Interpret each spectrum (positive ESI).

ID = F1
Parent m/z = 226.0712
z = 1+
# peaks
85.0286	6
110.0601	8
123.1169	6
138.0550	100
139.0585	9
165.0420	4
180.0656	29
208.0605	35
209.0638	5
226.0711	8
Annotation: C10H12NO5+; most likely C10H11NO5 as [M+H]+. No structure assigned. (p = 0.97). It comes off at 133 s.
Annotated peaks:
  226.0711 precursor
  208.0605 C10H10NO4+
  180.0656 C9H10NO3+
  138.0550 C7H8NO2+
  110.0601 C6H8NO+
  85.0286 C4H5O2+

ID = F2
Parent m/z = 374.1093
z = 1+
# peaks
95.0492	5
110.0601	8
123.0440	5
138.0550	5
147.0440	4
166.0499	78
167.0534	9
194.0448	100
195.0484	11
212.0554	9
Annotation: C15H19NO10, [M+H]+: DIMBOA + O-Hex or an isomer (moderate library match). C1(O)C(CO)OC(OC2Oc3cc(OC)ccc3N(O)C2=O)C(O)C1O. It comes off at 109 s.
Annotated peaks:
  212.0554 C9H10NO5+
  194.0448 C9H8NO4+
  166.0499 C8H8NO3+
  138.0550 C7H8NO2+
  110.0601 C6H8NO+
  95.0492 C6H7O+

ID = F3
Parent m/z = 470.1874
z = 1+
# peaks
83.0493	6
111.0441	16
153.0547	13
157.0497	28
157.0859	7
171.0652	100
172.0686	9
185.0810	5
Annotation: C18H32NO13+; most likely C18H28O13 as [M+NH4]+. No structure assigned. (p = 0.91). It comes off at 114 s.
Annotated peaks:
  185.0810 C9H13O4+
  171.0652 C8H11O4+
  157.0859 C8H13O3+
  157.0497 C7H9O4+
  153.0547 C8H9O3+
  111.0441 C6H7O2+
  83.0493 C5H7O+

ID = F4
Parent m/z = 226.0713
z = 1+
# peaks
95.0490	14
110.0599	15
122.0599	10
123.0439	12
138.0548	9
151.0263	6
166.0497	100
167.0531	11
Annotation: Level 3: C10H11NO5 | [M+H]+ | HDMBOA or isomer | c1cc2c(cc1OC)OC(O)C(=O)N2OC. It comes off at 140 s.
Annotated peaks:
  166.0497 C8H8NO3+
  138.0548 C7H8NO2+
  122.0599 C7H8NO+
  110.0599 C6H8NO+

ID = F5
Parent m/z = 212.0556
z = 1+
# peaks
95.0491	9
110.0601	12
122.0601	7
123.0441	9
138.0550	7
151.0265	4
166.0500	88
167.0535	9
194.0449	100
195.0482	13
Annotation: Ion formula C9H10NO5+; adduct and structure open. (p = 1.00). It comes off at 108 s.
Annotated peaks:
  194.0449 C9H8NO4+
  166.0500 C8H8NO3+
  138.0550 C7H8NO2+
  123.0441 C7H7O2+
  122.0601 C7H8NO+
  110.0601 C6H8NO+
  95.0491 C6H7O+

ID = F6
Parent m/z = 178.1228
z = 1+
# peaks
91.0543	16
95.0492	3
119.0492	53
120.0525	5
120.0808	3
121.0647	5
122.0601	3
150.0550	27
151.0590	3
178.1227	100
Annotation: Ion formula C11H16NO+; adduct and structure open. (p = 0.96). It comes off at 94 s.
Annotated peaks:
  178.1227 precursor
  122.0601 C7H8NO+
  121.0647 C8H9O+
  120.0808 C8H10N+
  119.0492 C8H7O+
  95.0492 C6H7O+
  91.0543 C7H7+

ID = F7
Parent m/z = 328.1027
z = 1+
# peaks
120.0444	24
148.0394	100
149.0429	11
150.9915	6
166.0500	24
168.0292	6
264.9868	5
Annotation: C14H18NO8+; most likely C14H17NO8 as [M+H]+. No structure assigned. (p = 0.99). It comes off at 99 s.
Structure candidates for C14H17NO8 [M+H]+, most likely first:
  HBOA + O-Hex, O=C1Nc2ccccc2OC1OC1OC(CO)C(O)C(O)C1O: 0.37
  O=C1Oc2ccccc2NC1OC1OC(CO)C(O)C(O)C1O: 0.11
  none of these: 0.52
Annotated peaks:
  168.0292 C7H6NO4+
  166.0500 C8H8NO3+
  148.0394 C8H6NO2+
  120.0444 C7H6NO+

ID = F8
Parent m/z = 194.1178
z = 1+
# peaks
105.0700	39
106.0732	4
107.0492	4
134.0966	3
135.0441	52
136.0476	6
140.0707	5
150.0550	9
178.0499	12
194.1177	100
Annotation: Ion formula C11H16NO2+; adduct and structure open. (p = 0.98). It comes off at 89 s.
Annotated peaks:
  194.1177 precursor
  150.0550 C8H8NO2+
  140.0707 C7H10NO2+
  135.0441 C8H7O2+
  134.0966 C9H12N+
  107.0492 C7H7O+
  105.0700 C8H9+

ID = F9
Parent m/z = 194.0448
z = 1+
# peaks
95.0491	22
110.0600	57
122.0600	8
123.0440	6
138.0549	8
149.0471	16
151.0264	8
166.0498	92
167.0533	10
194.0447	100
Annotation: Ion formula C9H8NO4+; adduct and structure open. (p = 1.00). It comes off at 129 s.
Annotated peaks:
  194.0447 precursor
  166.0498 C8H8NO3+
  149.0471 C8H7NO2+•
  138.0549 C7H8NO2+
  123.0440 C7H7O2+
  122.0600 C7H8NO+
  110.0600 C6H8NO+
  95.0491 C6H7O+

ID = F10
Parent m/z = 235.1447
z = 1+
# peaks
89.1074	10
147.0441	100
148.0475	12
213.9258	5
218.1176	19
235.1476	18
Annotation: Level 3: C13H18N2O2 | [M+H]+ | Coumaroyl putrescin or isomer | NCCCCNC(=O)C=Cc1ccc(O)cc1. Compound class: Cinnamic acids and derivatives. It comes off at 73 s.
Annotated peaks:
  218.1176 C13H16NO2+
  147.0441 C9H7O2+
  89.1074 C4H13N2+

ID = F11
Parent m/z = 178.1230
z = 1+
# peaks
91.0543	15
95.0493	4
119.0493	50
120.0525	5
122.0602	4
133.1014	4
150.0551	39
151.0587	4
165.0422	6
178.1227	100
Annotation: Ion formula C11H16NO+; adduct and structure open. (p = 0.96). It comes off at 152 s.
Annotated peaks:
  178.1227 precursor
  133.1014 C10H13+
  122.0602 C7H8NO+
  119.0493 C8H7O+
  95.0493 C6H7O+
  91.0543 C7H7+

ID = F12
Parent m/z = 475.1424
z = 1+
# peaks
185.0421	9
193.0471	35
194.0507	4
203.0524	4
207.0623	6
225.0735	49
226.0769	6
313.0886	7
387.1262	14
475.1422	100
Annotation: C18H28NaO13+; most likely C18H28O13 as [M+Na]+. No structure assigned. (p = 0.97). It comes off at 113 s.
Annotated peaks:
  475.1422 precursor
  387.1262 C15H24NaO10+
  313.0886 C12H18NaO8+
  225.0735 C9H14NaO5+
  207.0623 C9H12NaO4+
  203.0524 C6H12NaO6+
  193.0471 C8H10NaO4+
  185.0421 C6H10NaO5+

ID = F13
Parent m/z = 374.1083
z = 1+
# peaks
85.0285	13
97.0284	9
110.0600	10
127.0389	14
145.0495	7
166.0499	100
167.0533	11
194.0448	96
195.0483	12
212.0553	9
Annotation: C15H19NO10, [M+H]+: DIMBOA + O-Hex or an isomer (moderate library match). O1C(CO)C(O)C(O)C(O)C1OC1Oc2cc(OC)ccc2N(O)C1=O. It comes off at 124 s.
Annotated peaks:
  212.0553 C9H10NO5+
  194.0448 C9H8NO4+
  166.0499 C8H8NO3+
  110.0600 C6H8NO+
  85.0285 C4H5O2+

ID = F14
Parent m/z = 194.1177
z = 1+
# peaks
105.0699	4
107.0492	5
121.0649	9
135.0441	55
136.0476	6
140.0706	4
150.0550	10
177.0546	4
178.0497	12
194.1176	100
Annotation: Ion formula C11H16NO2+; adduct and structure open. (p = 0.98). It comes off at 78 s.
Annotated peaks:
  194.1176 precursor
  150.0550 C8H8NO2+
  140.0706 C7H10NO2+
  135.0441 C8H7O2+
  121.0649 C8H9O+
  107.0492 C7H7O+
  105.0699 C8H9+

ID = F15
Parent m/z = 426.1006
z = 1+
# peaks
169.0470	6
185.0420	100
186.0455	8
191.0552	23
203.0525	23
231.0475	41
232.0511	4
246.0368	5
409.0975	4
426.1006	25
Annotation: C16H21NNaO11+; most likely C16H21NO11 as [M+Na]+. No structure assigned. Class: Organooxygen compounds. (p = 0.96). It comes off at 121 s.
Structure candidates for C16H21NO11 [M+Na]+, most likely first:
  COc1ccc2c(c1OC)OC(OC1OC(CO)C(O)C(O)C1O)C(=O)N2O: 0.46
  COc1ccc2c(c1)OC(O)(C1(O)C(O)OC(CO)C(O)C1O)C(=O)N2OC: 0.05
  COc1cc2c(cc1OC)N(O)C(=O)C(OC1OC(CO)C(O)C(O)C1O)O2 (in silico): 0.04
  COc1c(CO)ccc2c1OC(OC1OC(CO)C(O)C(O)C1O)C(=O)N2O: 0.04
  none of these: 0.41
Annotated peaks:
  426.1006 precursor
  246.0368 C10H9NNaO5+
  231.0475 C7H12NaO7+
  203.0525 C6H12NaO6+
  191.0552 C7H11O6+
  185.0420 C6H10NaO5+
  169.0470 C6H10NaO4+

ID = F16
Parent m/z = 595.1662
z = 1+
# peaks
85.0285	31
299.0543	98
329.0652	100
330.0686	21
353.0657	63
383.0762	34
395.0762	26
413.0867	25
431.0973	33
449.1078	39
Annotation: Level 3: related to the [M+H]+ ion of isovitexin 2''-O-rhamnoside, CC1OC(OC2C(c3c(O)cc4oc(-c5ccc(O)cc5)cc(=O)c4c3O)OC(CO)C(O)C2O)C(O)C(O)C1O, with +O (+15.9949 Da). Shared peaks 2, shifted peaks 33. That gives C27H30O15 ([M+H]+). Most simply an extra oxygen (hydroxylated or oxidized form), position undetermined. It comes off at 136 s.
Annotated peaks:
  449.1078 C21H21O11+
  431.0973 C21H19O10+
  413.0867 C21H17O9+
  383.0762 C20H15O8+
  353.0657 C19H13O7+
  329.0652 C17H13O7+
  299.0543 C16H11O6+
  85.0285 C4H5O2+

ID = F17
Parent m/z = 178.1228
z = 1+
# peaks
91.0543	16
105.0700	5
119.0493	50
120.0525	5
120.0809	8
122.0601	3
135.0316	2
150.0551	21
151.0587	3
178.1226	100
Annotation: Ion formula C11H16NO+; adduct and structure open. (p = 0.96). It comes off at 81 s.
Structure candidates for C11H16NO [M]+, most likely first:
  [(E)-2-(4-hydroxyphenyl)ethenyl]-trimethylazanium, C[N+](C)(C)C=Cc1ccc(O)cc1: 0.30
  none of these: 0.70
Annotated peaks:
  178.1226 precursor
  122.0601 C7H8NO+
  120.0809 C8H10N+
  119.0493 C8H7O+
  105.0700 C8H9+
  91.0543 C7H7+

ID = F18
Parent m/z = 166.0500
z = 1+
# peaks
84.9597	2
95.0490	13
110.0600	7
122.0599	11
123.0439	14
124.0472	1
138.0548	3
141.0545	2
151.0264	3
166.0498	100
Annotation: C8H7NO3, [M+H]+: Coixol or an isomer (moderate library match). COc1ccc2[nH]c(=O)oc2c1. Compound class: Organoheterocyclic compounds > Benzoxazoles. It comes off at 117 s.
Annotated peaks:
  166.0498 precursor
  151.0264 C7H5NO3+•
  138.0548 C7H8NO2+
  123.0439 C7H7O2+
  122.0599 C7H8NO+
  110.0600 C6H8NO+
  95.0490 C6H7O+

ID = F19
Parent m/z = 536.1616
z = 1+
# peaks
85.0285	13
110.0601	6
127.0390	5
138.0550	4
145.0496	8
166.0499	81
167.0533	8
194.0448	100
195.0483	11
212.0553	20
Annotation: Ion formula C21H30NO15+; adduct and structure open. Class: Benzoxazines. (p = 1.00). It comes off at 120 s.
Annotated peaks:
  212.0553 C9H10NO5+
  194.0448 C9H8NO4+
  166.0499 C8H8NO3+
  145.0496 C6H9O4+
  138.0550 C7H8NO2+
  127.0390 C6H7O3+
  110.0601 C6H8NO+
  85.0285 C4H5O2+

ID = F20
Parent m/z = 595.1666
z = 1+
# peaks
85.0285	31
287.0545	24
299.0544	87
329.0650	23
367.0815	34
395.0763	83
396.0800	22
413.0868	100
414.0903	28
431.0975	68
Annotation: Ion formula C27H31O15+; adduct and structure open. (p = 1.00). It comes off at 169 s.
Annotated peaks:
  431.0975 C21H19O10+
  413.0868 C21H17O9+
  367.0815 C20H15O7+
  329.0650 C17H13O7+
  299.0544 C16H11O6+
  287.0545 C15H11O6+
  85.0285 C4H5O2+

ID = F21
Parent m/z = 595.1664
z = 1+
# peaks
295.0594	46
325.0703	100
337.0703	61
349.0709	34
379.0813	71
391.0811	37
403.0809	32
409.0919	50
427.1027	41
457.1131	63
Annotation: [M+H]+, C27H30O15, O=c1cc(-c2ccc(O)cc2)oc2c(C3OC(CO)C(O)C(O)C3O)c(O)c(C3OC(CO)C(O)C(O)C3O)c(O)c12, Vicenin 2 [level 2] The spectrum does not separate it from 5,7-dihydroxy-3-(4-hydroxyphenyl)-6,8-bis[3,4,5-trihydroxy-6-(hydroxymethyl)oxan-2-yl]chromen-4-one (O=c1c(-c2ccc(O)cc2)coc2c(C3OC(CO)C(O)C(O)C3O)c(O)c(C3OC(CO)C(O)C(O)C3O)c(O)c12). (Phenylpropanoids and polyketides > Flavonoids). It comes off at 125 s.
Annotated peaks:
  457.1131 C23H21O10+
  427.1027 C22H19O9+
  337.0703 C19H13O6+
  325.0703 C18H13O6+
  295.0594 C17H11O5+

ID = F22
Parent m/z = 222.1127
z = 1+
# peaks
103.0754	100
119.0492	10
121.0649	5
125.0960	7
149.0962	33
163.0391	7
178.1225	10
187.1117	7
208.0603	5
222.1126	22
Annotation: Ion formula C12H16NO3+; adduct and structure open. (p = 0.93). It comes off at 115 s.
Annotated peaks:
  222.1126 precursor
  178.1225 C11H16NO+
  163.0391 C9H7O3+
  149.0962 C10H13O+
  125.0960 C8H13O+
  121.0649 C8H9O+
  119.0492 C8H7O+
  103.0754 C5H11O2+

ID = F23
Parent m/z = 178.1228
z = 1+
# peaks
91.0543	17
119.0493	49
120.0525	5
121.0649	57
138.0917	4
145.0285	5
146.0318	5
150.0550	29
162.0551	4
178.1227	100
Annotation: Ion formula C11H16NO+; adduct and structure open. (p = 0.96). It comes off at 100 s.
Annotated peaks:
  178.1227 precursor
  138.0917 C8H12NO+
  121.0649 C8H9O+
  119.0493 C8H7O+
  91.0543 C7H7+

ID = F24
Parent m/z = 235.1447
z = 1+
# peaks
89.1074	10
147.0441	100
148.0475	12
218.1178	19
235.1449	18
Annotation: [M+H]+ of C13H18N2O2. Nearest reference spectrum Coumaroyl putrescin, NCCCCNC(=O)C=Cc1ccc(O)cc1; the fit is partial, so an isomer is as likely. Class: Phenylpropanoids and polyketides > Cinnamic acids and derivatives. It comes off at 79 s.
Annotated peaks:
  235.1449 precursor
  218.1178 C13H16NO2+
  147.0441 C9H7O2+
  89.1074 C4H13N2+

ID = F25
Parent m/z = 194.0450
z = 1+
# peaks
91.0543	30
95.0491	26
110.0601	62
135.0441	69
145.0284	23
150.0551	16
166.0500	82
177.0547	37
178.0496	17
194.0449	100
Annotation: Ion formula C9H8NO4+; adduct and structure open. (p = 1.00). It comes off at 135 s.
Structure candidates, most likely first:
  DIMBOA, COc1ccc2c(c1)OC(O)C(=O)N2O as [M+H-H2O]+: 0.30
  6-methoxy-2-oxo-1,3-benzoxazole-3-carbaldehyde, COc1ccc2c(c1)oc(=O)n2C=O as [M+H]+: 0.03
  none of these: 0.67
Annotated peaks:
  194.0449 precursor
  166.0500 C8H8NO3+
  150.0551 C8H8NO2+
  135.0441 C8H7O2+
  110.0601 C6H8NO+
  95.0491 C6H7O+
  91.0543 C7H7+

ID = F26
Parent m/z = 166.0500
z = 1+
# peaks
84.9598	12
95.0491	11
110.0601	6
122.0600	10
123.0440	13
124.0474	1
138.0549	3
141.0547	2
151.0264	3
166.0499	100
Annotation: Ion formula C8H8NO3+; adduct and structure open. Class: Benzoxazoles. May be an in-source fragment. (p = 1.00). It comes off at 123 s.
Annotated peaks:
  166.0499 precursor
  151.0264 C7H5NO3+•
  138.0549 C7H8NO2+
  123.0440 C7H7O2+
  122.0600 C7H8NO+
  110.0601 C6H8NO+
  95.0491 C6H7O+

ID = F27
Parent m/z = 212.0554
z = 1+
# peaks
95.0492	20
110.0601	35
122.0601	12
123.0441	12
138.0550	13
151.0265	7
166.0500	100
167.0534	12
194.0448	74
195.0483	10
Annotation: Ion formula C9H10NO5+; adduct and structure open. Class: Benzoxazines. (p = 1.00). It comes off at 124 s.
Annotated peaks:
  194.0448 C9H8NO4+
  166.0500 C8H8NO3+
  138.0550 C7H8NO2+
  123.0441 C7H7O2+
  122.0601 C7H8NO+
  110.0601 C6H8NO+
  95.0492 C6H7O+

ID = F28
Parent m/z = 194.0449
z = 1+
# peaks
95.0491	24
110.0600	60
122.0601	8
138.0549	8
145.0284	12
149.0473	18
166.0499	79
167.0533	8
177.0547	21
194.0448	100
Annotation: Ion formula C9H8NO4+; adduct and structure open. May be an in-source fragment. (p = 1.00). It comes off at 123 s.
Annotated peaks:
  194.0448 precursor
  166.0499 C8H8NO3+
  149.0473 C8H7NO2+•
  138.0549 C7H8NO2+
  122.0601 C7H8NO+
  110.0600 C6H8NO+
  95.0491 C6H7O+

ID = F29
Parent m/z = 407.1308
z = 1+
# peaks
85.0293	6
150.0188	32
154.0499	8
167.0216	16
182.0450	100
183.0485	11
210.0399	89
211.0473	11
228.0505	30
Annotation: Level 3: related to the [M+NH4]+ ion of HMBOA + O-Hex, COc1ccc2c(c1)OC(OC1OC(CO)C(O)C(O)C1O)C(=O)N2, with +O2 (+31.9898 Da). (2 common, 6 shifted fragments) Likely C15H19NO11, observed as [M+NH4]+. Suggests two more oxygens. The scaffold is a hypothesis. It comes off at 76 s.
Annotated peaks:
  228.0505 C9H10NO6+
  210.0399 C9H8NO5+
  182.0450 C8H8NO4+
  167.0216 C7H5NO4+•
  154.0499 C7H8NO3+
  85.0293 C4H5O2+

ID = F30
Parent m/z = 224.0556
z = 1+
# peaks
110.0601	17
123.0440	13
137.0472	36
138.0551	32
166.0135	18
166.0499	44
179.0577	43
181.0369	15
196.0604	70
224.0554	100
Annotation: Ion formula C10H10NO5+; adduct and structure open. May be an in-source fragment. (p = 0.99). It comes off at 125 s.
Annotated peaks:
  224.0554 precursor
  196.0604 C9H10NO4+
  181.0369 C8H7NO4+•
  179.0577 C9H9NO3+•
  166.0499 C8H8NO3+
  166.0135 C7H4NO4+
  138.0551 C7H8NO2+
  137.0472 C7H7NO2+•
  123.0440 C7H7O2+
  110.0601 C6H8NO+

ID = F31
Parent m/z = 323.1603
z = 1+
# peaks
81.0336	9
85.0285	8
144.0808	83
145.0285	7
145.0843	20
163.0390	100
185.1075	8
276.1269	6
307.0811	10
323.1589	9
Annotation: C16H23N2O5+; most likely C16H22N2O5 as [M+H]+. No structure assigned. (p = 0.94). It comes off at 85 s.
Structure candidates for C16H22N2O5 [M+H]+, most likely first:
  OCC1OC(O)C(NCCc2c[nH]c3ccccc23)C(O)C1O (in silico): 0.09
  O=CC(NCCc1c[nH]c2ccccc12)C(O)C(O)C(O)CO (in silico): 0.03
  OCC1OC(NCCc2c[nH]c3ccccc23)C(O)C(O)C1O (in silico): 0.03
  none of these: 0.85
Annotated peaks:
  323.1589 precursor
  185.1075 C12H13N2+
  163.0390 C9H7O3+
  145.0285 C9H5O2+
  144.0808 C10H10N+
  85.0285 C4H5O2+
  81.0336 C5H5O+

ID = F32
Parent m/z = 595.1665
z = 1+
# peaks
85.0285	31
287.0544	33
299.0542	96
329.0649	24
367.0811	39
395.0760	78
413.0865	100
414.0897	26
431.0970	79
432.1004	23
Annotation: Ion formula C27H31O15+; adduct and structure open. (p = 1.00). It comes off at 163 s.
Annotated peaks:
  431.0970 C21H19O10+
  413.0865 C21H17O9+
  367.0811 C20H15O7+
  329.0649 C17H13O7+
  299.0542 C16H11O6+
  287.0544 C15H11O6+
  85.0285 C4H5O2+

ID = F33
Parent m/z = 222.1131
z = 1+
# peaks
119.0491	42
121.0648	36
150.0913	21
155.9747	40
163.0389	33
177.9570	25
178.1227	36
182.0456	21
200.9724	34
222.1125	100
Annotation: Ion formula C12H16NO3+; adduct and structure open. (p = 0.96). It comes off at 75 s.
Annotated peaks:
  222.1125 precursor
  178.1227 C11H16NO+
  163.0389 C9H7O3+
  150.0913 C9H12NO+
  121.0648 C8H9O+
  119.0491 C8H7O+

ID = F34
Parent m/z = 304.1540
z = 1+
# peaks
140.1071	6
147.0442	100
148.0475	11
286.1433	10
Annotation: C17H22NO4+; most likely C17H21NO4 as [M+H]+. No structure assigned. (p = 0.86). It comes off at 133 s.
Annotated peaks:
  286.1433 C17H20NO3+
  147.0442 C9H7O2+
  140.1071 C8H14NO+

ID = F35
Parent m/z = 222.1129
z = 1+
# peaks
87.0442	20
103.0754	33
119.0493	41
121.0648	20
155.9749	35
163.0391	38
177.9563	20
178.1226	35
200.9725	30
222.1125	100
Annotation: Ion formula C12H16NO3+; adduct and structure open. (p = 0.96). It comes off at 87 s.
Annotated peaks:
  222.1125 precursor
  178.1226 C11H16NO+
  163.0391 C9H7O3+
  121.0648 C8H9O+
  119.0493 C8H7O+
  103.0754 C5H11O2+
  87.0442 C4H7O2+

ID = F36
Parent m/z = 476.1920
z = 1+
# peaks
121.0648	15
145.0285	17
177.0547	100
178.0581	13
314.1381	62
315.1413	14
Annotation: C24H30NO9+; most likely C24H29NO9 as [M+H]+. No structure assigned. Class: Organooxygen compounds. (p = 0.99). It comes off at 151 s.
Structure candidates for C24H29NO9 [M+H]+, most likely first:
  COc1cc(C=CC(=O)NCCc2ccc(O)cc2)ccc1OC1OC(CO)C(O)C(O)C1O: 0.47
  N-feruloyl tyramine-4-O-glucoside, COc1cc(C=CC(=O)NCCc2ccc(OC3OC(CO)C(O)C(O)C3O)cc2)ccc1O: 0.30
  none of these: 0.23
Annotated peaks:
  314.1381 C18H20NO4+
  177.0547 C10H9O3+
  145.0285 C9H5O2+
  121.0648 C8H9O+

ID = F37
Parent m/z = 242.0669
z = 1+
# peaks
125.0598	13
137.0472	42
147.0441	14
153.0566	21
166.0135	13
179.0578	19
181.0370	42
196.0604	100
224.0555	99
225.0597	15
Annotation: C10H12NO6+; most likely C10H11NO6 as [M+H]+. No structure assigned. (p = 0.98). It comes off at 126 s.
Structure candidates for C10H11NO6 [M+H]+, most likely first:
  2,4-Dihydroxy-7,8-dimethoxy-2H-1,4-benzoxazin-3(4H)-one, COc1ccc2c(c1OC)OC(O)C(=O)N2O: 0.15
  2,4-Dihydroxy-6,7-dimethoxy-2H-1,4-benzoxazin-3(4H)-one, COc1cc2c(cc1OC)N(O)C(=O)C(O)O2: 0.08
  COc1cc(CC(=O)O)c([N+](=O)[O-])cc1OC: 0.04
  none of these: 0.73
Annotated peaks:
  224.0555 C10H10NO5+
  196.0604 C9H10NO4+
  181.0370 C8H7NO4+•
  179.0578 C9H9NO3+•
  166.0135 C7H4NO4+
  147.0441 C9H7O2+
  137.0472 C7H7NO2+•
  125.0598 C7H9O2+

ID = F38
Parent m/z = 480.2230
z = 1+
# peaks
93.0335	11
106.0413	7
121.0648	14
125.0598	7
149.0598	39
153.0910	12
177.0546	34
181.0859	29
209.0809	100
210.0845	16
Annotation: C24H34NO9+; most likely C24H30O9 as [M+NH4]+. No structure assigned. (p = 0.96). It comes off at 146 s.
Annotated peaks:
  209.0809 C11H13O4+
  181.0859 C10H13O3+
  177.0546 C10H9O3+
  153.0910 C9H13O2+
  149.0598 C9H9O2+
  125.0598 C7H9O2+
  121.0648 C8H9O+
  93.0335 C6H5O+

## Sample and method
Source: Zea mays with Bacillus subtilis
MS platform: Q-Exactive
Preparation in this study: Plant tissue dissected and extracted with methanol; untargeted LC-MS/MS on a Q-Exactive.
Treatment: Bacillus subtilis inoculation
Material: corn plant tissue
Extract: methanol
Study: Corn-Bacillus Interaction V
Tags: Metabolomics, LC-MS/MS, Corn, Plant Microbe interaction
